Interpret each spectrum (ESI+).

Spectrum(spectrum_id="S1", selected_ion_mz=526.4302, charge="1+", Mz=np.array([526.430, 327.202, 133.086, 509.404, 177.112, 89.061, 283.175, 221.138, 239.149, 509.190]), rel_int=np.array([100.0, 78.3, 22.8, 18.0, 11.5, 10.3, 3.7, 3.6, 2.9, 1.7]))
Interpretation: Ion C27H60NO8+, likely [M+NH4]+ of C27H56O8; structure open. It comes off at 1.9 min.
Peak formulas, by exact mass: 283.175 C12H27O7+; 327.202 C14H31O8+ (loss of C13H29N); 509.404 C27H57O8+ (loss of NH3); 526.430 C27H60NO8+ (precursor)

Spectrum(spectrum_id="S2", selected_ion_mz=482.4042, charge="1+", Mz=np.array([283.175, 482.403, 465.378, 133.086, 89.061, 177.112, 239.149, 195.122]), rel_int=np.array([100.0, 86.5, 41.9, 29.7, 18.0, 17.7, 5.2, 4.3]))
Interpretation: Ion C25H56NO7+, likely [M+NH4]+ of C25H52O7; structure open. It comes off at 2.1 min.
Peak formulas, by exact mass: 195.122 C8H19O5+; 239.149 C10H23O6+; 283.175 C12H27O7+ (loss of C13H29N); 465.378 C25H53O7+ (loss of NH3); 482.403 C25H56NO7+ (precursor)
Structure candidates for C25H52O7 [M+NH4]+, most likely first: CCCCCCCCCCCCCOCCOCCOCCOCCOCCOCCO 22%; CCCCCCCCCCCC(C)OCCOCCOCCOCCOCCOCCO (in silico) 10%; none of these 68%

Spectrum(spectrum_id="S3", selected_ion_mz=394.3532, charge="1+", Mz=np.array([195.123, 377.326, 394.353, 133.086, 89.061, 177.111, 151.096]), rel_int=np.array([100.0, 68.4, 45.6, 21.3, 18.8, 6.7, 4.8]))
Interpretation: Ion C21H48NO5+, likely [M+NH4]+ of C21H44O5; structure open. It comes off at 2.1 min.
Peak formulas, by exact mass: 151.096 C6H15O4+; 195.123 C8H19O5+ (loss of C13H29N); 377.326 C21H45O5+ (loss of NH3); 394.353 C21H48NO5+ (precursor)
Structure candidates for C21H44O5 [M+NH4]+, most likely first: 2-[2-[2-(2-tridecoxyethoxy)ethoxy]ethoxy]ethanol, CCCCCCCCCCCCCOCCOCCOCCOCCO 26%; 2-[2-[2-[2-(11-methyldodecoxy)ethoxy]ethoxy]ethoxy]ethanol, CC(C)CCCCCCCCCCOCCOCCOCCOCCO 3%; none of these 71%

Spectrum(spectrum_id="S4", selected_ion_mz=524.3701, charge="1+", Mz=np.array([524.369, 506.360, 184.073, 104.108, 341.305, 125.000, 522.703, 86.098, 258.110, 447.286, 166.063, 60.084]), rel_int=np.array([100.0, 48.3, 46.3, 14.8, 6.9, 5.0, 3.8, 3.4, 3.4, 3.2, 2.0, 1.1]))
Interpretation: LPC 18:0, C26H54NO7P, [M+H]+; lysophosphatidylcholine by its class-specific fragments. The spectrum gives chain length, not branching or attachment site. It comes off at 2.3 min.
Peak formulas, by exact mass: 125.000 C2H6O4P+; 166.063 C5H13NO3P+; 184.073 C5H15NO4P+; 258.110 C8H21NO6P+; 341.305 C21H41O3+ (loss of C5H14NO4P); 447.286 C23H44O6P+ (loss of C3H11NO); 506.360 C26H53NO6P+ (loss of H2O); 524.369 C26H55NO7P+ (precursor)

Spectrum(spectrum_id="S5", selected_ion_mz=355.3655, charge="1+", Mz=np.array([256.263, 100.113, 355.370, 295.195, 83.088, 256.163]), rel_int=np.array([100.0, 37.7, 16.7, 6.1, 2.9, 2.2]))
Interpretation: Ion formula C22H47N2O+; adduct and structure open. It comes off at 2.4 min.
Peak formulas, by exact mass: 100.113 C6H14N+; 256.263 C16H34NO+ (loss of C6H13N); 355.370 C22H47N2O+ (precursor)

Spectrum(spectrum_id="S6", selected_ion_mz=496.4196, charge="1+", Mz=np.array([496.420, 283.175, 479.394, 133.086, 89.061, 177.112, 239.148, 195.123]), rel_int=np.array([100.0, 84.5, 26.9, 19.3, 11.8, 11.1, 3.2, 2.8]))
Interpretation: Ion C26H58NO7+, likely [M+NH4]+ of C26H54O7; structure open. It comes off at 2.4 min.
Peak formulas, by exact mass: 283.175 C12H27O7+; 479.394 C26H55O7+ (loss of NH3); 496.420 C26H58NO7+ (precursor)
Structure candidates for C26H54O7 [M+NH4]+, most likely first: 3,6,9,12,15,18-Hexaoxadotriacontan-1-ol, CCCCCCCCCCCCCCOCCOCCOCCOCCOCCOCCO 30%; CCCCCCCCCCCCC(C)OCCOCCOCCOCCOCCOCCO (in silico) 7%; none of these 63%

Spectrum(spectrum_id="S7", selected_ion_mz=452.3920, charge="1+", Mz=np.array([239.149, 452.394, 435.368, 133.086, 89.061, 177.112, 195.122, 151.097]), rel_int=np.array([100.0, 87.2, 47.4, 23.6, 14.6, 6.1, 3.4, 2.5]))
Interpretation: Ion C24H54NO6+, likely [M+NH4]+ of C24H50O6; structure open. It comes off at 2.4 min.
Peak formulas, by exact mass: 239.149 C10H23O6+; 435.368 C24H51O6+ (loss of NH3); 452.394 C24H54NO6+ (precursor)
Structure candidates for C24H50O6 [M+NH4]+, most likely first: CCCCCCCCCCCCCCOCCOCCOCCOCCOCCO 43%; CCCCCCCCCCCCC(C)OCCOCCOCCOCCOCCO (in silico) 5%; none of these 52%

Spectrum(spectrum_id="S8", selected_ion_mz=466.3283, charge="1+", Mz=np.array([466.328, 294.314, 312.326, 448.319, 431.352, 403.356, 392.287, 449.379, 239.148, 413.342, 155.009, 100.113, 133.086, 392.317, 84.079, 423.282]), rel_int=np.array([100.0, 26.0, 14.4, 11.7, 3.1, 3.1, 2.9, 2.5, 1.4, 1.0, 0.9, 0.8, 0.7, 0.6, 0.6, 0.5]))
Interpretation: Ion C23H49NO6P+, likely [M+H]+ of C23H48NO6P; structure open. It comes off at 2.9 min.
Peak formulas, by exact mass: 294.314 C20H40N+ (loss of C3H9O6P); 312.326 C20H42NO+ (loss of C3H7O5P); 448.319 C23H47NO5P+ (loss of H2O); 466.328 C23H49NO6P+ (precursor)

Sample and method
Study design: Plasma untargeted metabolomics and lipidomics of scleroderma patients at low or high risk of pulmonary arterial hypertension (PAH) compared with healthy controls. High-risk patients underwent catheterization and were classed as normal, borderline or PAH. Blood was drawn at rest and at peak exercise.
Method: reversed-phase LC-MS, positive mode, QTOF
Run type: pooled QC
Study: Metabolomics Workbench ST000763 - GNPS - Untargeted metabolomics and lipidomics of scleroderma PAH discovery cohort
Keywords: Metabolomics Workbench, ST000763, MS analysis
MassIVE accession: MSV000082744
